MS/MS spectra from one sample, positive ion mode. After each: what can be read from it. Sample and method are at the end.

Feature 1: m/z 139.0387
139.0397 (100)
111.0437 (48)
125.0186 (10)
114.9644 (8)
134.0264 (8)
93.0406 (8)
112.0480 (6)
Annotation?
C7H7O3+; most likely C7H6O3 as [M+H]+. No structure assigned. Estimated probability 0.95. tR 1.0 min.
Possible structures for C7H6O3 [M+H]+ (probability): 3,4-Dihydroxybenzaldehyde, O=Cc1ccc(O)c(O)c1: 0.18; 2,5-Dihydroxybenzaldehyde, O=Cc1cc(O)ccc1O: 0.06; 2,3-dihydrofuro[2,3-b]furan-5-carbaldehyde, O=Cc1cc2c(o1)OCC2: 0.04; other: 0.72
Peak formulas, by exact mass: 111.0437 = C6H7O2+ loss of CO; 139.0397 = C7H7O3+ precursor

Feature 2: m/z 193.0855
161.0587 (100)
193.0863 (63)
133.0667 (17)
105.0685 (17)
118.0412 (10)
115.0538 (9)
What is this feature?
Composition C11H13O3+; not identified further. Class: Phenols. Estimated probability 1.00. tR 1.9 min.
Peak formulas, by exact mass: 105.0685 = C8H9+ loss of C3H4O3; 115.0538 = C9H7+ loss of C2H6O3; 161.0587 = C10H9O2+ loss of CH4O; 193.0863 = C11H13O3+ precursor

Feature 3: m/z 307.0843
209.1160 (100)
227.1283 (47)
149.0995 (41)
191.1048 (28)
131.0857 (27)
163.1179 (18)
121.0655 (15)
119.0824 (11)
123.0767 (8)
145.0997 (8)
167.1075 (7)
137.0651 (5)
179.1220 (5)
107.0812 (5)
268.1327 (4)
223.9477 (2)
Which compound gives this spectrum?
C12H19O7S+; most likely C12H18O7S as [M+H]+. No structure assigned. Estimated probability 0.93. tR 1.9 min.
Possible structures for C12H18O7S [M+H]+ (probability): Sulfo jasmonate, O=C(O)CC1CCC(=O)C1CC=CCCOS(=O)(=O)O: 0.24; CC(C=CCC1C(=O)CCC1CC(=O)O)OS(=O)(=O)O: 0.04; other: 0.72
Peak formulas, by exact mass: 121.0655 = C8H9O+ loss of C4H10O6S; 131.0857 = C10H11+ loss of C2H8O7S; 145.0997 = C11H13+ loss of CH6O7S; 167.1075 = C10H15O2+ loss of C2H4O5S; 209.1160 = C12H17O3+ loss of H2O4S; 227.1283 = C12H19O4+ loss of SO3

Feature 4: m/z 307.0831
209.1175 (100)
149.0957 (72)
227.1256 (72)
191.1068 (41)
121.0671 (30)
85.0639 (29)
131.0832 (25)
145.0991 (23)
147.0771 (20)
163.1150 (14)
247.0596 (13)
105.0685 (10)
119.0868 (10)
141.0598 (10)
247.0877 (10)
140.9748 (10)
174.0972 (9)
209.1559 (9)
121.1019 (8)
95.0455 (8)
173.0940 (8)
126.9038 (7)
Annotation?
C12H19O7S+; most likely C12H18O7S as [M+H]+. No structure assigned. Estimated probability 0.92. tR 2.0 min.
Possible structures for C12H18O7S [M+H]+ (probability): Sulfo jasmonate, O=C(O)CC1CCC(=O)C1CC=CCCOS(=O)(=O)O: 0.24; CC(C=CCC1C(=O)CCC1CC(=O)O)OS(=O)(=O)O: 0.04; other: 0.72
Peak formulas, by exact mass: 85.0639 = C5H9O+; 105.0685 = C8H9+; 121.0671 = C5H13OS+ loss of C7H6O6; 121.1019 = C9H13+ loss of C3H6O7S; 149.0957 = C10H13O+ loss of C2H6O6S; 209.1175 = C12H17O3+ loss of H2O4S; 227.1256 = C12H19O4+ loss of SO3

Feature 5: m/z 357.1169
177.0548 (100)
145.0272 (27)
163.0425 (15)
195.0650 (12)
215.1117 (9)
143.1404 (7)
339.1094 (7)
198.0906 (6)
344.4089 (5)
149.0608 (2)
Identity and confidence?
C16H21O9+; most likely C16H20O9 as [M+H]+. No structure assigned. Class: Cinnamic acids and derivatives. Estimated probability 0.95. tR 2.4 min.
Possible structures for C16H20O9 [M+H]+ (probability): Feruloyl Hexoside, COc1cc(C=CC(=O)OC2OC(CO)C(O)C(O)C2O)ccc1O: 0.20; HY-N2723, COc1cc(C=CC(=O)OCC2OC(O)C(O)C(O)C2O)ccc1O: 0.08; other: 0.72
Peak formulas, by exact mass: 145.0272 = C9H5O2+; 177.0548 = C10H9O3+ loss of C6H12O6; 195.0650 = C10H11O4+ loss of C6H10O5; 339.1094 = C16H19O8+ loss of H2O

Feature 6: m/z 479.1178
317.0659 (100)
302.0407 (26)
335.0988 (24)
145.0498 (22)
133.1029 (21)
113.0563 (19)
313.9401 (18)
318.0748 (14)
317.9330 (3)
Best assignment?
Composition C22H23O12+; not identified further. Class: Flavonoids. Estimated probability 1.00. tR 2.7 min.
Peak formulas, by exact mass: 145.0498 = C6H9O4+; 317.0659 = C16H13O7+ loss of C6H10O5

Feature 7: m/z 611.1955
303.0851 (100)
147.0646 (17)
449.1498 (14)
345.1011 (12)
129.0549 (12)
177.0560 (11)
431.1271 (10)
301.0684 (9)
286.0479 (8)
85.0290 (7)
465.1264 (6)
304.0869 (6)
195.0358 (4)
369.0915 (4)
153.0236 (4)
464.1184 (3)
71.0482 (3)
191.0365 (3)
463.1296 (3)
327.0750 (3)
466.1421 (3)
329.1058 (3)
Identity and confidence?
[M+H]+ of C28H34O15: Neohesperidin, COc1ccc(C2CC(=O)c3c(O)cc(OC4OC(CO)C(O)C(O)C4OC4OC(C)C(O)C(O)C4O)cc3O2)cc1O, or an isomer much like it. Estimated probability 0.93. tR 3.0 min.
Possible structures for C28H34O15 [M+H]+ (probability): Neohesperidin, COc1ccc(C2CC(=O)c3c(O)cc(OC4OC(CO)C(O)C(O)C4OC4OC(C)C(O)C(O)C4O)cc3O2)cc1O: 0.48; Hesperidin, COc1ccc(C2CC(=O)c3c(O)cc(OC4OC(COC5OC(C)C(O)C(O)C5O)C(O)C(O)C4O)cc3O2)cc1O: 0.14; COc1ccc(C=CC(=O)c2c(O)cc(OC3OC(CO)C(O)C(O)C3OC3OC(C)C(O)C(O)C3O)cc2O)cc1O: 0.03; other: 0.35
Peak formulas, by exact mass: 85.0290 = C4H5O2+; 129.0549 = C6H9O3+; 147.0646 = C6H11O4+; 301.0684 = C16H13O6+; 303.0851 = C16H15O6+; 345.1011 = C11H21O12+; 465.1264 = C18H25O14+ loss of C10H10O

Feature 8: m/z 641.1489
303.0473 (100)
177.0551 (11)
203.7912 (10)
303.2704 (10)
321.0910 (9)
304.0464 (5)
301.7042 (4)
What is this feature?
Composition C31H29O15+; not identified further. Class: Flavonoids. Estimated probability 0.98. tR 3.1 min.
Peak formulas, by exact mass: 177.0551 = C10H9O3+; 303.0473 = C15H11O7+; 321.0910 = C23H13O2+

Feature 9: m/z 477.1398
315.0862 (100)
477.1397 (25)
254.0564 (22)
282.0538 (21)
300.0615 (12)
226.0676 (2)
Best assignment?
[M+H]+ of C23H24O11: linaroside, COc1ccc(-c2cc(=O)c3c(O)c(OC)c(OC4OC(CO)C(O)C(O)C4O)cc3o2)cc1, or an isomer much like it. Class: Flavonoids. Estimated probability 0.98. tR 3.4 min.
Peak formulas, by exact mass: 315.0862 = C17H15O6+ loss of C6H10O5; 477.1397 = C23H25O11+ precursor

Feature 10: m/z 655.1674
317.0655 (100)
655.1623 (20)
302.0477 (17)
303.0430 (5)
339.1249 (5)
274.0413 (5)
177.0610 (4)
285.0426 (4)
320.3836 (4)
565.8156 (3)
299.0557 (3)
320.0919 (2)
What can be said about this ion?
C32H31O15+; most likely C32H30O15 as [M+H]+. No structure assigned. Class: Flavonoids. Estimated probability 0.93. tR 3.4 min.
Peak formulas, by exact mass: 285.0426 = C8H13O11+; 317.0655 = C16H13O7+; 339.1249 = C20H19O5+; 655.1623 = C32H31O15+ precursor

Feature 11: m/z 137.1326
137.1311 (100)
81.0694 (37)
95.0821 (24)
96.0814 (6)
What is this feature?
Composition C10H17+; not identified further. Estimated probability 1.00. tR 4.3 min.
Peak formulas, by exact mass: 81.0694 = C6H9+ loss of C4H8; 137.1311 = C10H17+ precursor

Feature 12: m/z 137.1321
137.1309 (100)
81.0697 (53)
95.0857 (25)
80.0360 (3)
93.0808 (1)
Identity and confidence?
Composition C10H17+; not identified further. Estimated probability 1.00. tR 4.5 min.
Peak formulas, by exact mass: 81.0697 = C6H9+ loss of C4H8; 95.0857 = C7H11+ loss of C3H6; 137.1309 = C10H17+ precursor

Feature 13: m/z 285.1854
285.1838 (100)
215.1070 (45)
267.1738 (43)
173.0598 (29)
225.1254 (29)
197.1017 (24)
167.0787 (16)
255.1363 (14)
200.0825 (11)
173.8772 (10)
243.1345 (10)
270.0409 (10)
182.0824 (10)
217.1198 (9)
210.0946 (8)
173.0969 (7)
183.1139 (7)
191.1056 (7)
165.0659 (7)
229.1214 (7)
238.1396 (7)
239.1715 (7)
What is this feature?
Composition C19H25O2+; not identified further. Possibly formed in the source. Estimated probability 0.93. tR 5.4 min.
Peak formulas, by exact mass: 173.0598 = C11H9O2+ loss of C8H16; 173.0969 = C12H13O+ loss of C7H12O; 191.1056 = C12H15O2+ loss of C7H10; 215.1070 = C14H15O2+ loss of C5H10; 225.1254 = C16H17O+ loss of C3H8O; 229.1214 = C15H17O2+ loss of C4H8; 255.1363 = C17H19O2+ loss of C2H6; 267.1738 = C19H23O+ loss of H2O; 285.1838 = C19H25O2+ precursor

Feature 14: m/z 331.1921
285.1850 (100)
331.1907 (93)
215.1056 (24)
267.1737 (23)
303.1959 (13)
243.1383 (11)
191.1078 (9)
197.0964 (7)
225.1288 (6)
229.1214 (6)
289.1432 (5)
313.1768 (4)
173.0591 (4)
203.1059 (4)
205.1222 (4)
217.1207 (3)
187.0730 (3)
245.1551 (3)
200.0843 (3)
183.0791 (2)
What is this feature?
Putatively carnosol (C20H26O4, [M+H]+): O1C(=O)C23CCCC(C)(C)C2CC1c1cc(C(C)C)c(O)c(O)c13 Isomers are not excluded. tR 5.5 min.
Peak formulas, by exact mass: 173.0591 = C11H9O2+ loss of C9H18O2; 183.0791 = C13H11O+ loss of C7H16O3; 191.1078 = C12H15O2+ loss of C8H12O2; 197.0964 = C14H13O+ loss of C6H14O3; 203.1059 = C13H15O2+ loss of C7H12O2; 205.1222 = C13H17O2+ loss of C7H10O2; 215.1056 = C14H15O2+ loss of C6H12O2; 217.1207 = C14H17O2+ loss of C6H10O2; 225.1288 = C16H17O+ loss of C4H10O3; 229.1214 = C15H17O2+ loss of C5H10O2; 243.1383 = C16H19O2+ loss of C4H8O2; 245.1551 = C16H21O2+ loss of C4H6O2; 267.1737 = C19H23O+ loss of CH2O2 + H2O; 285.1850 = C19H25O2+ loss of CH2O2; 289.1432 = C17H21O4+ loss of C3H6; 303.1959 = C19H27O3+ loss of CO; 313.1768 = C20H25O3+ loss of H2O; 331.1907 = C20H27O4+ precursor

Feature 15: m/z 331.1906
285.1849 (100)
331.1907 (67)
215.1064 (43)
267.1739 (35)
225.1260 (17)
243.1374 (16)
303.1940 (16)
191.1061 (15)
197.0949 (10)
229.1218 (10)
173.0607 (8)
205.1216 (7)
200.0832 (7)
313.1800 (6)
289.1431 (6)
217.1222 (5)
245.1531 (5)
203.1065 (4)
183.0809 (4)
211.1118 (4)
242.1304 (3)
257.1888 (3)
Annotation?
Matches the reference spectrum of carnosol. Formula C20H26O4, ion [M+H]+, structure CC(C)c1cc2c(c(O)c1O)C13CCCC(C)(C)C1CC2OC3=O. Class: Lipids and lipid-like molecules / Prenol lipids. tR 5.5 min.
Peak formulas, by exact mass: 173.0607 = C11H9O2+ loss of C9H18O2; 183.0809 = C13H11O+ loss of C7H16O3; 191.1061 = C12H15O2+ loss of C8H12O2; 197.0949 = C14H13O+ loss of C6H14O3; 203.1065 = C13H15O2+ loss of C7H12O2; 205.1216 = C13H17O2+ loss of C7H10O2; 211.1118 = C15H15O+ loss of C5H12O3; 215.1064 = C14H15O2+ loss of C6H12O2; 217.1222 = C14H17O2+ loss of C6H10O2; 225.1260 = C16H17O+ loss of C4H10O3; 229.1218 = C15H17O2+ loss of C5H10O2; 243.1374 = C16H19O2+ loss of C4H8O2; 245.1531 = C16H21O2+ loss of C4H6O2; 257.1888 = C18H25O+ loss of C2H2O3; 267.1739 = C19H23O+ loss of CH2O2 + H2O; 285.1849 = C19H25O2+ loss of CH2O2; 289.1431 = C17H21O4+ loss of C3H6; 303.1940 = C19H27O3+ loss of CO; 313.1800 = C20H25O3+ loss of H2O; 331.1907 = C20H27O4+ precursor

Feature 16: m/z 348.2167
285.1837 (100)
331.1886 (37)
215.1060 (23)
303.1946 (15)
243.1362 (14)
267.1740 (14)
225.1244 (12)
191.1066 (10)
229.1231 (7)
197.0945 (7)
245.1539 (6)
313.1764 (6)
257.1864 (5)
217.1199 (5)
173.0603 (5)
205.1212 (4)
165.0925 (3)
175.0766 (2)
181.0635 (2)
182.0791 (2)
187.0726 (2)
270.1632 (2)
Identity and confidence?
Composition C20H30NO4+; not identified further. Estimated probability 1.00. tR 5.6 min.
Peak formulas, by exact mass: 173.0603 = C11H9O2+ loss of C9H21NO2; 191.1066 = C12H15O2+ loss of C8H15NO2; 205.1212 = C13H17O2+ loss of C7H13NO2; 215.1060 = C14H15O2+ loss of C6H15NO2; 229.1231 = C15H17O2+ loss of C5H13NO2; 243.1362 = C16H19O2+ loss of C4H11NO2; 245.1539 = C16H21O2+ loss of C4H9NO2; 267.1740 = C19H23O+ loss of CH7NO3; 285.1837 = C19H25O2+ loss of CH5NO2; 303.1946 = C19H27O3+ loss of CH3NO; 331.1886 = C20H27O4+ loss of NH3

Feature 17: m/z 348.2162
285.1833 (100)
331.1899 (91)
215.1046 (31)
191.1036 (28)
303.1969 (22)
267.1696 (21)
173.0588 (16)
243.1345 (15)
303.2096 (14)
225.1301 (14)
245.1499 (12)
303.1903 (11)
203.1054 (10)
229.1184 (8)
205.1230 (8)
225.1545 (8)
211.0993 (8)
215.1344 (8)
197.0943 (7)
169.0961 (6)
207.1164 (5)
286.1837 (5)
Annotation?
Composition C20H30NO4+; not identified further. This ion alone may not settle the call. Estimated probability 0.96. tR 5.6 min.
Peak formulas, by exact mass: 173.0588 = C11H9O2+ loss of C9H21NO2; 203.1054 = C13H15O2+ loss of C7H15NO2; 205.1230 = C13H17O2+ loss of C7H13NO2; 215.1046 = C14H15O2+ loss of C6H15NO2; 285.1833 = C19H25O2+ loss of CH5NO2; 303.1969 = C19H27O3+ loss of CH3NO; 331.1899 = C20H27O4+ loss of NH3

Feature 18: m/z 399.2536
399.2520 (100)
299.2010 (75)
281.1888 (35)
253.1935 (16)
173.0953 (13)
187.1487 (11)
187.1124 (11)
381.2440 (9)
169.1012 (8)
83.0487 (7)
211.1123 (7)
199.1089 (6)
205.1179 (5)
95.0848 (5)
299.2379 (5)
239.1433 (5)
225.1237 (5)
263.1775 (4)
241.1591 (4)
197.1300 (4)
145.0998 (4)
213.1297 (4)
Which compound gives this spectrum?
Composition C25H35O4+; not identified further. Class: Prenol lipids. Estimated probability 0.99. tR 5.8 min.
Possible structures for C25H36O5 [M+H-H2O]+ (probability): vibsanin B, CC(C)=CCCC1(C)C=CC(OC(=O)C=C(C)C)C(C)(O)C=CC(=O)C(CO)=CC1: 0.29; other: 0.71
Peak formulas, by exact mass: 83.0487 = C5H7O+; 95.0848 = C7H11+; 145.0998 = C11H13+; 169.1012 = C13H13+; 173.0953 = C12H13O+; 187.1124 = C13H15O+; 187.1487 = C14H19+; 211.1123 = C15H15O+ loss of C10H20O3; 239.1433 = C17H19O+ loss of C8H16O3; 241.1591 = C17H21O+ loss of C8H14O3; 253.1935 = C19H25+ loss of C6H10O4; 263.1775 = C20H23+ loss of C5H12O4; 281.1888 = C20H25O+ loss of C5H10O3; 299.2010 = C20H27O2+ loss of C5H8O2; 299.2379 = C21H31O+ loss of C4H4O3; 381.2440 = C25H33O3+ loss of H2O; 399.2520 = C25H35O4+ precursor

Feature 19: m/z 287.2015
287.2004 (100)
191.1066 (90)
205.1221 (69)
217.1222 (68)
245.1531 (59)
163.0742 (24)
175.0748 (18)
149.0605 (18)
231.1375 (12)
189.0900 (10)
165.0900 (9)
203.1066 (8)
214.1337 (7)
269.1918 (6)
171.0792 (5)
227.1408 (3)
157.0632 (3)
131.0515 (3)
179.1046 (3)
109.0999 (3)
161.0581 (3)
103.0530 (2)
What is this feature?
Composition C19H27O2+; not identified further. Class: Prenol lipids. Possibly formed in the source. Estimated probability 0.99. tR 5.9 min.
Peak formulas, by exact mass: 149.0605 = C9H9O2+ loss of C10H18; 163.0742 = C10H11O2+ loss of C9H16; 165.0900 = C10H13O2+ loss of C9H14; 171.0792 = C12H11O+ loss of C7H16O; 175.0748 = C11H11O2+ loss of C8H16; 189.0900 = C12H13O2+ loss of C7H14; 191.1066 = C12H15O2+ loss of C7H12; 203.1066 = C13H15O2+ loss of C6H12; 205.1221 = C13H17O2+ loss of C6H10; 217.1222 = C14H17O2+ loss of C5H10; 231.1375 = C15H19O2+ loss of C4H8; 245.1531 = C16H21O2+ loss of C3H6; 269.1918 = C19H25O+ loss of H2O; 287.2004 = C19H27O2+ precursor

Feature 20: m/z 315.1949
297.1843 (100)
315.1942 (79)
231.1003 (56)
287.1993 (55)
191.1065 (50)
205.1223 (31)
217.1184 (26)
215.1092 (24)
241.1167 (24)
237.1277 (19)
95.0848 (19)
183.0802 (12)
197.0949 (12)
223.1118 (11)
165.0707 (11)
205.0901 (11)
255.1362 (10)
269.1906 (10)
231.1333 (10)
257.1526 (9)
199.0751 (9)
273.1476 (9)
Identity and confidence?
Composition C20H27O3+; not identified further. Estimated probability 1.00. tR 6.1 min.
Peak formulas, by exact mass: 95.0848 = C7H11+; 165.0707 = C13H9+ loss of C7H18O3; 183.0802 = C13H11O+ loss of C7H16O2; 191.1065 = C12H15O2+ loss of C8H12O; 197.0949 = C14H13O+ loss of C6H14O2; 199.0751 = C13H11O2+ loss of C7H16O; 205.1223 = C13H17O2+ loss of C7H10O; 231.1003 = C14H15O3+ loss of C6H12; 237.1277 = C17H17O+ loss of C3H10O2; 255.1362 = C17H19O2+ loss of C3H8O; 257.1526 = C17H21O2+ loss of C3H6O; 269.1906 = C19H25O+ loss of CH2O2; 273.1476 = C17H21O3+ loss of C3H6; 287.1993 = C19H27O2+ loss of CO; 297.1843 = C20H25O2+ loss of H2O; 315.1942 = C20H27O3+ precursor

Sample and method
Organism: Rosmarinus officinalis
MS platform: Maxis II qTOF
Setting: plant zone 4
Method: Maxis II qTOF
Material: leaf
Dataset: Rosmarinus officinalis - Rosemary plant - 3D molecular cartography
Keywords: Rosmary, 3d molecular cartography
